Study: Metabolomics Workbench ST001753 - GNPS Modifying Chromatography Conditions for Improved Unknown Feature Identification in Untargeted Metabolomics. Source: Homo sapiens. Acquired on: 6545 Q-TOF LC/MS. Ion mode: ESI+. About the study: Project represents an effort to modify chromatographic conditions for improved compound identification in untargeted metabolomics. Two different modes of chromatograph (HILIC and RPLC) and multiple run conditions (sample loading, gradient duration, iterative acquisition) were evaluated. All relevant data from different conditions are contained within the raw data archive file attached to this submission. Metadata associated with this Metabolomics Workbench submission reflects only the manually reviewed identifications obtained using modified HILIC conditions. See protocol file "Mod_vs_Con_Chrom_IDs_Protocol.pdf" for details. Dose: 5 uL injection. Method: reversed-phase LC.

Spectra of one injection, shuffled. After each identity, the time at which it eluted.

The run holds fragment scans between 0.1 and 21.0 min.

spec = Spectrum(spectrum="F1", parent_mz=702.5416, z="1+", peakList=[(121.1001, 9, "C9H13+"), (184.0739, 17, "C5H15NO4P+"), (313.2709, 27, "C19H37O3+"), (339.2888, 100, "C21H39O3+"), (340.2879, 18), (364.1456, 8), (364.2582, 24, "C18H39NO4P+"), (365.2638, 11), (392.2846, 6), (561.5244, 16, "C37H69O3+")])
ID: The ion is C39H77NO7P+. Likely class: Glycerophospholipids. Retention time: 14.3 min.

spec = Spectrum(spectrum="F2", parent_mz=754.5734, z="1+", peakList=[(81.0698, 13, "C6H9+"), (86.0960, 9, "C5H12N+"), (315.1899, 6), (363.2872, 100, "C23H39O3+"), (364.2914, 7), (392.2936, 53), (495.4496, 8), (613.5632, 18), (614.5585, 7, "C37H77NO3P+"), (754.5710, 37, "precursor")])
ID: The ion is C43H81NO7P+. Likely class: Glycerophospholipids. Retention time: 14.9 min.

spec = Spectrum(spectrum="F3", parent_mz=453.3333, z="1+", peakList=[(187.0362, 100, "C9H8NaO3+"), (188.0370, 5), (318.7921, 17), (363.7897, 22), (408.7827, 13), (453.3337, 26, "precursor")])
ID: The ion is C28H46NaO3+. This ion alone may not settle the call. Retention time: 12.8 min.

spec = Spectrum(spectrum="F4", parent_mz=716.5583, z="1+", peakList=[(83.0861, 9, "C6H11+"), (184.0736, 100, "C5H15NO4P+"), (337.2727, 4, "C21H37O3+"), (379.2597, 6, "C19H40O5P+"), (533.9966, 4), (575.4954, 6), (666.7238, 8), (716.5587, 54, "precursor")])
ID: [M+H]+ of PC O-32:2, C40H78NO7P (rule-based lipid annotation). Only the total of carbons and double bonds is known. Retention time: 14.0 min.

spec = Spectrum(spectrum="F5", parent_mz=584.5240, z="1+", peakList=[(85.1011, 8, "C6H13+"), (265.2498, 6), (285.2418, 36, "C17H33O3+"), (311.2554, 37, "C19H35O3+"), (313.2710, 63, "C19H37O3+"), (314.2740, 5), (339.2879, 36, "C21H39O3+"), (549.4207, 6), (549.4853, 100, "C35H65O4+ (loss of H2O + NH3)"), (550.4891, 10)])
ID: DG 32:1, C35H66O5, [M+NH4]+; diacylglycerol by its class-specific fragments. Sum composition; the individual chains are not resolved. Retention time: 14.6 min.

spec = Spectrum(spectrum="F6", parent_mz=621.5442, z="1+", peakList=[(69.0687, 7, "C5H9+"), (83.0857, 14, "C6H11+"), (111.1149, 7), (121.1012, 15, "C9H13+"), (123.1177, 7, "C9H15+"), (265.2487, 16), (339.2879, 90, "C21H39O3+"), (603.5318, 100, "C39H71O4+ (loss of H2O)"), (604.5408, 21, "C39H72O4+•"), (621.5438, 27, "precursor")])
ID: C39H73O5+; most likely C39H72O5 as [M+H]+. No structure assigned. Likely class: Glycerolipids. Retention time: 16.0 min.

spec = Spectrum(spectrum="F7", parent_mz=595.5281, z="1+", peakList=[(57.0692, 8), (127.1437, 11), (133.0869, 10), (149.1309, 9), (249.2369, 8), (283.2618, 8), (313.2721, 87, "C19H37O3+"), (339.2875, 97, "C21H39O3+"), (577.5176, 100, "C37H69O4+ (loss of H2O)"), (578.5199, 36)])
ID: Level 3: C37H70O5 | [M+H]+ | DG 16:0_18:1 or isomer. Compound class: diacylglycerol. Retention time: 15.7 min.

spec = Spectrum(spectrum="F8", parent_mz=712.6431, z="1+", peakList=[(46.0642, 18), (226.9502, 27), (430.2971, 15), (439.3738, 91), (440.3901, 16), (467.4107, 38, "C29H55O4+"), (495.4401, 100, "C31H59O4+"), (523.4695, 49, "C33H63O4+"), (679.4743, 15), (712.6473, 19, "precursor")])
ID: The ion is C43H86NO6+. Likely class: Glycerolipids. Retention time: 18.4 min.

spec = Spectrum(spectrum="F9", parent_mz=658.5397, z="1+", peakList=[(105.0701, 10, "C8H9+"), (123.1143, 11), (269.2259, 16, "C20H29+"), (287.2374, 19, "C20H31O+"), (288.2396, 7), (337.2714, 100, "C21H37O3+"), (338.2726, 14), (361.2736, 12, "C23H37O3+"), (623.4999, 42, "C41H67O4+ (loss of H2O + NH3)"), (641.5064, 12)])
ID: [M+NH4]+ of DG 18:2_20:4, C41H68O5 (rule-based lipid annotation). Retention time: 14.4 min.

spec = Spectrum(spectrum="F10", parent_mz=730.5730, z="1+", peakList=[(58.0633, 5), (89.0609, 9), (339.2886, 100, "C21H39O3+"), (340.2912, 18), (392.2925, 45), (393.2936, 18), (462.2953, 10, "C23H45NO6P+"), (589.5555, 18, "C39H73O3+"), (616.7068, 4), (730.5720, 19, "precursor")])
ID: C41H81NO7P+; most likely C41H80NO7P as [M+H]+. No structure assigned. Likely class: Glycerophospholipids. Retention time: 15.2 min.

spec = Spectrum(spectrum="F11", parent_mz=299.2574, z="1+", peakList=[(55.0543, 41, "C4H7+"), (57.0696, 66, "C4H9+"), (67.0535, 33, "C5H7+"), (69.0698, 100, "C5H9+"), (71.0853, 63, "C5H11+"), (81.0691, 70, "C6H9+"), (83.0852, 59, "C6H11+"), (95.0848, 55, "C7H11+"), (109.1016, 29, "C8H13+"), (271.1430, 47)])
ID: The ion is C18H35O3+. Retention time: 12.2 min.

spec = Spectrum(spectrum="F12", parent_mz=783.6003, z="1+", peakList=[(86.0948, 4), (184.0728, 100, "C5H15NO4P+"), (185.0773, 6), (600.5113, 3), (724.4892, 6)])
ID: The ion is C44H84N2O7P+. This ion alone may not settle the call. Retention time: 14.7 min.

spec = Spectrum(spectrum="F13", parent_mz=608.4639, z="1+", peakList=[(60.0805, 2), (86.0963, 5, "C5H12N+"), (104.1068, 56, "C5H14NO+"), (123.1162, 3, "C9H15+"), (184.0733, 35, "C5H15NO4P+"), (258.1125, 3), (383.3297, 2), (425.3897, 3), (590.4550, 9, "C32H65NO6P+ (loss of H2O)"), (608.4640, 100, "precursor")])
ID: [M+H]+ of LPC 24:0, C32H66NO7P (rule-based lipid annotation). Retention time: 13.2 min.

spec = Spectrum(spectrum="F14", parent_mz=692.5589, z="1+", peakList=[(175.1329, 5, "C9H19O3+"), (184.0731, 100, "C5H15NO4P+"), (450.9823, 6), (551.5669, 4), (692.5578, 67, "precursor")])
ID: ether phosphatidylcholine; PC O-30:0; C38H78NO7P; [M+H]+. Retention time: 14.0 min.

spec = Spectrum(spectrum="F15", parent_mz=632.5234, z="1+", peakList=[(67.0552, 22, "C5H7+"), (123.1164, 34, "C9H15+"), (133.1023, 26), (159.1165, 26, "C12H15+"), (243.2119, 41, "C18H27+"), (261.2219, 25, "C18H29O+"), (335.2539, 50), (337.2758, 100), (597.4801, 64), (615.4971, 61, "C39H67O5+ (loss of NH3)")])
ID: The ion is C39H70NO5+. Likely class: Glycerolipids. Retention time: 14.1 min.

spec = Spectrum(spectrum="F16", parent_mz=412.3414, z="1+", peakList=[(45.0346, 44, "C2H5O+"), (89.0600, 45), (121.0650, 41, "C8H9O+"), (133.0855, 80), (177.1265, 48, "C12H17O+"), (221.1524, 63, "C14H21O2+"), (239.1635, 14, "C14H23O3+"), (277.2162, 23), (283.1895, 100, "C16H27O4+"), (339.2553, 38)])
ID: C24H46NO4+; most likely C24H42O4 as [M+NH4]+. No structure assigned. Likely class: Benzene and substituted derivatives. Retention time: 11.5 min.

spec = Spectrum(spectrum="F17", parent_mz=792.5523, z="1+", peakList=[(184.0726, 100, "C5H15NO4P+"), (725.5552, 14), (792.5532, 75, "precursor")])
ID: The ion is C45H79NO8P+. Likely class: Glycerophospholipids. Retention time: 13.4 min.

spec = Spectrum(spectrum="F18", parent_mz=258.1095, z="1+", peakList=[(58.0643, 12, "C3H8N+"), (60.0789, 9), (82.0640, 15, "C5H8N+"), (86.0956, 19, "C5H12N+"), (104.1072, 100, "C5H14NO+"), (124.9993, 25, "C2H6O4P+"), (132.0875, 12), (164.8730, 7), (181.9246, 10), (184.8642, 7)])
ID: The ion is C8H21NO6P+. Likely class: Glycerophospholipids. Retention time: 11.4 min.

spec = Spectrum(spectrum="F19", parent_mz=520.5081, z="1+", peakList=[(104.1072, 63), (184.0735, 71), (236.2414, 20), (237.2341, 44), (240.1625, 30), (264.2673, 100, "C18H34N+"), (283.2874, 40), (351.8319, 21), (493.7815, 27), (502.3202, 34)])
ID: [M+H-H2O]+ of Cer 18:1;O2/16:0, C34H67NO3 (rule-based lipid annotation). Retention time: 13.6 min.
